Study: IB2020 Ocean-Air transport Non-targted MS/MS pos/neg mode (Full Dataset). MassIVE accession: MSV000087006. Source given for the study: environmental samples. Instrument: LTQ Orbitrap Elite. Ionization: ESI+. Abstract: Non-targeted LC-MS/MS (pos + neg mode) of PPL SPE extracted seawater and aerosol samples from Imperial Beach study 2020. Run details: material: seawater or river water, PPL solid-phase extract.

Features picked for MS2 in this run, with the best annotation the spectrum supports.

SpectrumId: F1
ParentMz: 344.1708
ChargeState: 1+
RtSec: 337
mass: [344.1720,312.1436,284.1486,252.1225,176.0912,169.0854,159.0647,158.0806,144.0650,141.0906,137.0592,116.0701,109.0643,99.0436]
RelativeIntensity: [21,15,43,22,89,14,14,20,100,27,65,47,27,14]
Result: Ion formula C16H26NO7+; adduct and structure open. Class: Carboxylic acids and derivatives.
Peaks: 99.0436 C5H7O2+; 109.0643 C7H9O+; 116.0701 C5H10NO2+; 137.0592 C8H9O2+; 141.0906 C8H13O2+; 144.0650 C6H10NO3+; 158.0806 C7H12NO3+; 159.0647 C7H11O4+; 169.0854 C9H13O3+; 176.0912 C7H14NO4+; 252.1225 C13H18NO4+ (C3H8O3 lost); 284.1486 C14H22NO5+ (C2H4O2 lost); 312.1436 C15H22NO6+ (CH4O lost); 344.1720 precursor

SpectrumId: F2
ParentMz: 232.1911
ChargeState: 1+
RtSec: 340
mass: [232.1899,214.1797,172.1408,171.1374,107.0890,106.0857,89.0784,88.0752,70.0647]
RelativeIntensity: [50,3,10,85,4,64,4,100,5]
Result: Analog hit: Lauryl diethanolamide | CCCCCCCCCCCC(=O)N(CCO)CCO | [M+H]+ | delta -56.0626 | -C4H8. That gives C12H25NO3 ([M+H]+). Likely change: C4H8 fewer (shorter chain). The formula is firmer than the structure.
Peaks: 70.0647 C4H8N+; 88.0752 C4H10NO+; 106.0857 C4H12NO2+; 171.1374 C10H19O2+ (C2H7NO lost); 214.1797 C12H24NO2+ (H2O lost); 232.1899 precursor

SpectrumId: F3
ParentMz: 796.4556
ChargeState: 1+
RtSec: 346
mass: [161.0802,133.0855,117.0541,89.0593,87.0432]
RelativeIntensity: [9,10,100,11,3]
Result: C34H70NO19+; most likely C34H66O19 as [M+NH4]+. No structure assigned. Class: Carboxylic acids and derivatives.
Peaks: 89.0593 C4H9O2+; 117.0541 C5H9O3+; 133.0855 C6H13O3+; 161.0802 C7H13O4+
Possible structures for C34H66O19 [M+NH4]+ (probability): COC(=O)COCCOCCOCCOCCOCCOCCOCCOCCOCCOCCOCCOCCOCCOCCOCC(=O)OC: 49%; O=C(O)CCOCCOCCOCCOCCOCCOCCOCCOCCOCCOCCOCCOCCOCCOCCOCCC(=O)O: 13%; not listed: 38%

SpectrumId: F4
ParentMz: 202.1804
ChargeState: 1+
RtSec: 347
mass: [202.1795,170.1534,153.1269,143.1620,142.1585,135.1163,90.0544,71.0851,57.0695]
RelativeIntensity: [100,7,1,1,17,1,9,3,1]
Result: C11H24NO2+; most likely C11H23NO2 as [M+H]+. No structure assigned.
Peaks: 57.0695 C4H9+; 71.0851 C5H11+; 90.0544 C3H8NO2+; 135.1163 C10H15+ (CH9NO2 lost); 142.1585 C9H20N+ (C2H4O2 lost); 153.1269 C10H17O+ (CH7NO lost); 170.1534 C10H20NO+ (CH4O lost); 202.1795 precursor
Possible structures for C11H23NO2 [M+H]+ (probability): CCCCCC(CC)NC(C)C(=O)O: 5%; 3-(octylamino)propanoic acid, CCCCCCCCNCCC(=O)O: 4%; 2-methoxy-N-octylacetamide, CCCCCCCCNC(=O)COC: 3%; not listed: 88%

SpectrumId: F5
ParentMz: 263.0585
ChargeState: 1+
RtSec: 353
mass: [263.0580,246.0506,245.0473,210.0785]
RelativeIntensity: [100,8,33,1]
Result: Clonixin, Cc1c(Cl)cccc1Nc1ncccc1C(=O)O; C13H11ClN2O2, [M+H]+. No standard was run.
Peaks: 245.0473 C13H10ClN2O+ (H2O lost); 263.0580 precursor
Possible structures for C13H11ClN2O2 [M+H]+ (probability): Clonixin, Cc1c(Cl)cccc1Nc1ncccc1C(=O)O: 94%; not listed: 6%

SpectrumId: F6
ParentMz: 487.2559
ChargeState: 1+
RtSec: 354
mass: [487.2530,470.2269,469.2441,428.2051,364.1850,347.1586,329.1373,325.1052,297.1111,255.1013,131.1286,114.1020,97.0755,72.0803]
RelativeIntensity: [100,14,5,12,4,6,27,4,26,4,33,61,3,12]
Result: C25H35N4O6+; most likely C25H34N4O6 as [M+H]+. No structure assigned.
Peaks: 72.0803 C4H10N+; 97.0755 C5H9N2+; 114.1020 C5H12N3+; 131.1286 C5H15N4+; 255.1013 C16H15O3+; 297.1111 C18H17O4+; 325.1052 C19H17O5+; 329.1373 C19H21O5+; 347.1586 C18H23N2O5+; 364.1850 C18H26N3O5+; 428.2051 C24H30NO6+ (CH5N3 lost); 469.2441 C25H33N4O5+ (H2O lost); 470.2269 C25H32N3O6+ (NH3 lost); 487.2530 precursor

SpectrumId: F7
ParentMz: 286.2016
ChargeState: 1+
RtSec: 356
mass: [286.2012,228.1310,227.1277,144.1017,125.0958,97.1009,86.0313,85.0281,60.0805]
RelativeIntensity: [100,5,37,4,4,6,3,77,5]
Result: Ion formula C15H28NO4+; adduct and structure open. Class: Fatty Acyls.
Peaks: 60.0805 C3H10N+; 85.0281 C4H5O2+; 97.1009 C7H13+; 125.0958 C8H13O+; 144.1017 C7H14NO2+; 227.1277 C12H19O4+ (C3H9N lost); 286.2012 precursor

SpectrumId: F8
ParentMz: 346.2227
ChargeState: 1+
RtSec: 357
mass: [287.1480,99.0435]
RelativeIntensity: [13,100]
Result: Ion formula C17H32NO6+; adduct and structure open.
Peaks: 99.0435 C5H7O2+; 287.1480 C14H23O6+ (C3H9N lost)

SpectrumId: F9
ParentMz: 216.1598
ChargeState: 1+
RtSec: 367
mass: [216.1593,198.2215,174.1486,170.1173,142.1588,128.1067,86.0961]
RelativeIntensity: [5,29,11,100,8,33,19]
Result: Ethyl 3-(N-butylacetamido)propionate, CCCCN(CCC(=O)OCC)C(C)=O; C11H21NO3, [M+H]+. No standard was run.
Peaks: 86.0961 C5H12N+; 128.1067 C7H14NO+ (piece *CN(CCCC)C(C)=O); 142.1588 C9H20N+ (C2H2O3 lost); 170.1173 C9H16NO2+ (C2H6O lost); 174.1486 C9H20NO2+ (C2H2O lost); 216.1593 precursor
Possible structures for C11H21NO3 [M+H]+ (probability): Ethyl 3-(N-butylacetamido)propionate, CCCCN(CCC(=O)OCC)C(C)=O: 93%; not listed: 7%

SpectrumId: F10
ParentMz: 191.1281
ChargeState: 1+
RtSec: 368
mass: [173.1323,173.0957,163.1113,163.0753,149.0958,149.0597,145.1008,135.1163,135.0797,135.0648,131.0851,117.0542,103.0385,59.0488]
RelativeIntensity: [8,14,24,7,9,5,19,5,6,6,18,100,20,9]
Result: Ion formula C9H19O4+; adduct and structure open. This ion alone may not settle the call.
Peaks: 59.0488 C3H7O+; 103.0385 C4H7O3+ (C5H12O lost); 117.0542 C5H9O3+ (C4H10O lost); 135.0648 C5H11O4+ (C4H8 lost)

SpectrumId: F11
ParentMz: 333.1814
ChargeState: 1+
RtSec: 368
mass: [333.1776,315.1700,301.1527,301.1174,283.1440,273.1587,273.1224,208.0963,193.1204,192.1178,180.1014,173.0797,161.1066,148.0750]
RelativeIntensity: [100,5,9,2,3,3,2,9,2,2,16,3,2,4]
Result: Ion formula C18H25N2O4+; adduct and structure open.
Peaks: 148.0750 C9H10NO+; 161.1066 C10H13N2+; 173.0797 C8H13O4+; 180.1014 C10H14NO2+; 208.0963 C11H14NO3+; 273.1224 C15H17N2O3+ (C3H8O lost); 273.1587 C16H21N2O2+ (C2H4O2 lost); 283.1440 C17H19N2O2+ (CH6O2 lost); 301.1527 C17H21N2O3+ (CH4O lost); 315.1700 C18H23N2O3+ (H2O lost); 333.1776 precursor

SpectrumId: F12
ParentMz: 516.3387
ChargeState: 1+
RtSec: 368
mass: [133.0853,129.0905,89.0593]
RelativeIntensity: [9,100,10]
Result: C23H50NO11+; most likely C23H46O11 as [M+NH4]+. No structure assigned.
Peaks: 89.0593 C4H9O2+; 129.0905 C7H13O2+; 133.0853 C6H13O3+

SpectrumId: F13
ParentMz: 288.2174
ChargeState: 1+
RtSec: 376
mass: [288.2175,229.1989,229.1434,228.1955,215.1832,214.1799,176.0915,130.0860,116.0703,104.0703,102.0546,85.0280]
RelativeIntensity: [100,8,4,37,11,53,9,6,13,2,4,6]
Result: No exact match. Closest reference: a known compound, CCCCCCCCCNC(CC(=O)O)C(=O)O ([M+H]+ 260.1856), shifted by +28.0313 (+C2H4). Likely C15H29NO4, observed as [M+H]+. The link is tentative.
Peaks: 102.0546 C4H8NO2+; 116.0703 C5H10NO2+; 130.0860 C6H12NO2+; 214.1799 C12H24NO2+ (C3H6O2 lost); 228.1955 C13H26NO2+ (C2H4O2 lost); 288.2175 precursor

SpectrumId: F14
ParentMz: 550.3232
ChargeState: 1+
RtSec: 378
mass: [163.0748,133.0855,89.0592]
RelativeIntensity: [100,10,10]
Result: C26H48NO11+; most likely C26H44O11 as [M+NH4]+. No structure assigned.
Peaks: 89.0592 C4H9O2+; 133.0855 C6H13O3+; 163.0748 C10H11O2+
Possible structures for C26H44O11 [M+NH4]+ (probability): O=C(Cc1ccccc1)OCCOCCOCCOCCOCCOCCOCCOCCOCCO (in silico): 21%; not listed: 79%

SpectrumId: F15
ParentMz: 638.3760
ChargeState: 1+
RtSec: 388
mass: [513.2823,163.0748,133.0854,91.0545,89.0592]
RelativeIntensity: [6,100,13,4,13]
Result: C30H56NO13+; most likely C30H52O13 as [M+NH4]+. No structure assigned. Class: Benzene and substituted derivatives.
Peaks: 89.0592 C4H9O2+; 133.0854 C6H13O3+; 163.0748 C10H11O2+
Possible structures for C30H52O13 [M+NH4]+ (probability): O=C(Cc1ccccc1)OCCOCCOCCOCCOCCOCCOCCOCCOCCOCCOCCO (in silico): 18%; not listed: 82%

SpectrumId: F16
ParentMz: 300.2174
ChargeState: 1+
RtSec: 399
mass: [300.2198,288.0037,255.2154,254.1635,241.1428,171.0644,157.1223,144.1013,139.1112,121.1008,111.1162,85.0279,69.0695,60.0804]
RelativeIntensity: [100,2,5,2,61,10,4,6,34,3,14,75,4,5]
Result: Lipid: CAR 9:1 (C16H29NO4, [M+H]+).
Peaks: 60.0804 C3H10N+; 69.0695 C5H9+; 85.0279 C4H5O2+; 111.1162 C8H15+; 139.1112 C9H15O+; 144.1013 C7H14NO2+; 157.1223 C9H17O2+; 171.0644 C8H11O4+; 241.1428 C13H21O4+ (C3H9N lost)

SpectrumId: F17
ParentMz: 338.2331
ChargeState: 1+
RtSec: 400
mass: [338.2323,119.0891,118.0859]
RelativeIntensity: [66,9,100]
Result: C19H32NO4+; most likely C19H31NO4 as [M+H]+. No structure assigned.
Peaks: 118.0859 C5H12NO2+; 338.2323 precursor
Possible structures for C19H31NO4 [M+H]+ (probability): C=C1CCCC2(C)CC3OC(=O)C(CNC(C)(CO)CO)C3CC12: 14%; C=C1CCCC2(C)CC3OC(=O)C(CN(CCO)CCO)C3CC12 (in silico): 13%; not listed: 73%

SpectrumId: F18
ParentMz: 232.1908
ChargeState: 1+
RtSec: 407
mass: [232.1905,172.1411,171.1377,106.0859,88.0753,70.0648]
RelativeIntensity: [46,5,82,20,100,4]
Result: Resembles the [M+H]+ spectrum of Lauryl diethanolamide (CCCCCCCCCCCC(=O)N(CCO)CCO, m/z 288.2533); the precursor differs by -C4H8. That gives C12H25NO3 ([M+H]+). Suggests C4H8 fewer (shorter chain). The formula is firmer than the structure.
Peaks: 70.0648 C4H8N+; 88.0753 C4H10NO+; 106.0859 C4H12NO2+; 171.1377 C10H19O2+ (C2H7NO lost); 232.1905 precursor

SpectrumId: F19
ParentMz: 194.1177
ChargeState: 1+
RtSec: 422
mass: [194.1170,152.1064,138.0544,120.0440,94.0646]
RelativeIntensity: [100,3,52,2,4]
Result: Ion formula C11H16NO2+; adduct and structure open.
Peaks: 94.0646 C6H8N+; 120.0440 C7H6NO+ (C4H10O lost); 138.0544 C7H8NO2+ (C4H8 lost); 152.1064 C9H14NO+ (C2H2O lost); 194.1170 precursor

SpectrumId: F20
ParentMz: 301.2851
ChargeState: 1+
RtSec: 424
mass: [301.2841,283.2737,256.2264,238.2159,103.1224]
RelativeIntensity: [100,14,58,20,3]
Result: C17H37N2O2+; most likely C17H36N2O2 as [M+H]+. No structure assigned.
Peaks: 103.1224 C5H15N2+; 238.2159 C15H28NO+ (C2H9NO lost); 256.2264 C15H30NO2+ (C2H7N lost); 283.2737 C17H35N2O+ (H2O lost); 301.2841 precursor

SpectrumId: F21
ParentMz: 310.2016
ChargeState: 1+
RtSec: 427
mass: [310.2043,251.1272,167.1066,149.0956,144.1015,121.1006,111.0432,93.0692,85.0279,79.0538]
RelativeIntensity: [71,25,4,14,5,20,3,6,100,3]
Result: [M+H]+ of CAR 10:3, C17H27NO4 (rule-based lipid annotation).
Peaks: 85.0279 C4H5O2+; 93.0692 C7H9+; 121.1006 C9H13+; 144.1015 C7H14NO2+; 149.0956 C10H13O+; 167.1066 C10H15O2+; 251.1272 C14H19O4+ (C3H9N lost)

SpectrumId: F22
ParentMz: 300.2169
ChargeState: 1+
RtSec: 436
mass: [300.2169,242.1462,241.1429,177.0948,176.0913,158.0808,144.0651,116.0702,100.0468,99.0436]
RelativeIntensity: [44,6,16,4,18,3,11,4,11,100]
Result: Ion formula C16H30NO4+; adduct and structure open. Class: Fatty Acyls.
Peaks: 99.0436 C5H7O2+; 116.0702 C5H10NO2+; 144.0651 C6H10NO3+; 176.0913 C7H14NO4+; 241.1429 C13H21O4+ (C3H9N lost); 300.2169 precursor
Possible structures for C16H30NO4 [M]+ (probability): [4-carboxy-3-[(E)-oct-2-enoyl]oxybutyl]-trimethylazanium, CCCCCC=CC(=O)OC(CC[N+](C)(C)C)CC(=O)O: 23%; not listed: 77%

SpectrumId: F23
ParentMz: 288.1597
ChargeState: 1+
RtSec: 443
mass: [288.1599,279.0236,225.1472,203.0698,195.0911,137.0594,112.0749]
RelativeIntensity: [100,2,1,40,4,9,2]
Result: Ion formula C17H22NO3+; adduct and structure open.
Peaks: 112.0749 C6H10NO+; 137.0594 C8H9O2+; 203.0698 C12H11O3+ (C5H11N lost); 288.1599 precursor

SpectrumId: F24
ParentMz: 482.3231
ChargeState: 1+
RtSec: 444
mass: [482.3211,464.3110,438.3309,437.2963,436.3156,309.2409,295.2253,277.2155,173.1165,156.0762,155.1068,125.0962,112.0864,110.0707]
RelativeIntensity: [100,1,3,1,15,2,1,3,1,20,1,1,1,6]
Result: C25H44N3O6+; most likely C25H43N3O6 as [M+H]+. No structure assigned.
Peaks: 110.0707 C5H8N3+; 112.0864 C5H10N3+; 156.0762 C6H10N3O2+; 173.1165 C9H17O3+; 277.2155 C18H29O2+; 295.2253 C18H31O3+; 309.2409 C19H33O3+; 436.3156 C24H42N3O4+ (CH2O2 lost); 438.3309 C24H44N3O4+ (CO2 lost); 482.3211 precursor

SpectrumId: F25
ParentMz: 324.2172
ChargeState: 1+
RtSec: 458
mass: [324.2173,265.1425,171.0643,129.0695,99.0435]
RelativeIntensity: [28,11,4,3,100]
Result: Ion formula C18H30NO4+; adduct and structure open.
Peaks: 99.0435 C5H7O2+; 265.1425 C15H21O4+ (C3H9N lost); 324.2173 precursor

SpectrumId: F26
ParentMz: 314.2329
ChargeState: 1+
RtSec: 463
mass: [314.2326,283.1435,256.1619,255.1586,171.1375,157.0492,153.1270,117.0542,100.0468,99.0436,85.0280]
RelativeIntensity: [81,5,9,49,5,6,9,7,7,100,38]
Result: Ion formula C17H32NO4+; adduct and structure open.
Peaks: 85.0280 C4H5O2+; 99.0436 C5H7O2+; 117.0542 C5H9O3+; 153.1270 C10H17O+; 157.0492 C7H9O4+; 171.1375 C10H19O2+; 255.1586 C14H23O4+ (C3H9N lost); 314.2326 precursor

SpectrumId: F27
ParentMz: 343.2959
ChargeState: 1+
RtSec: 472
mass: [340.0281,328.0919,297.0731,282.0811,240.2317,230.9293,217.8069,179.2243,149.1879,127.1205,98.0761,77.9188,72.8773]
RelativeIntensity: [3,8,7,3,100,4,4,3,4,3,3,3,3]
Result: Ion formula C19H39N2O3+; adduct and structure open. Class: Carboxylic acids and derivatives.
Peaks: 240.2317 C15H30NO+

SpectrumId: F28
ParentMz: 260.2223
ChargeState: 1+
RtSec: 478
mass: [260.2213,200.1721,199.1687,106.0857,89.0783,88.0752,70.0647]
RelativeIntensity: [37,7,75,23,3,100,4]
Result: C14H30NO3+; most likely C14H29NO3 as [M+H]+. No structure assigned.
Peaks: 70.0647 C4H8N+; 88.0752 C4H10NO+; 106.0857 C4H12NO2+; 199.1687 C12H23O2+ (C2H7NO lost); 260.2213 precursor
Possible structures for C14H29NO3 [M+H]+ (probability): N,N-bis(2-hydroxyethyl)decanamide, CCCCCCCCCC(=O)N(CCO)CCO: 30%; 2-(2-hydroxyethylamino)ethyl decanoate, CCCCCCCCCC(=O)OCCNCCO: 9%; not listed: 61%

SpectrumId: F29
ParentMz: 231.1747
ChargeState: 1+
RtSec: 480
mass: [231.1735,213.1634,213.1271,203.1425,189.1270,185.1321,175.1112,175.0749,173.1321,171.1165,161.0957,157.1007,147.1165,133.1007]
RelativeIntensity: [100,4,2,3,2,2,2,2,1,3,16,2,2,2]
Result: Ion formula C16H23O+; adduct and structure open.
Peaks: 133.1007 C10H13+ (C6H10O lost); 147.1165 C11H15+ (C5H8O lost); 157.1007 C12H13+ (C4H10O lost); 161.0957 C11H13O+ (C5H10 lost); 171.1165 C13H15+ (C3H8O lost); 173.1321 C13H17+ (C3H6O lost); 175.1112 C12H15O+ (C4H8 lost); 185.1321 C14H17+ (C2H6O lost); 189.1270 C13H17O+ (C3H6 lost); 203.1425 C14H19O+ (C2H4 lost); 213.1634 C16H21+ (H2O lost); 231.1735 precursor

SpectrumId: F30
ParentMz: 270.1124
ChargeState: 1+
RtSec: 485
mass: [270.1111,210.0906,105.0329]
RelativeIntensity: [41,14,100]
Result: Ion formula C16H16NO3+; adduct and structure open.
Peaks: 105.0329 C7H5O+; 210.0906 C14H12NO+ (C2H4O2 lost); 270.1111 precursor
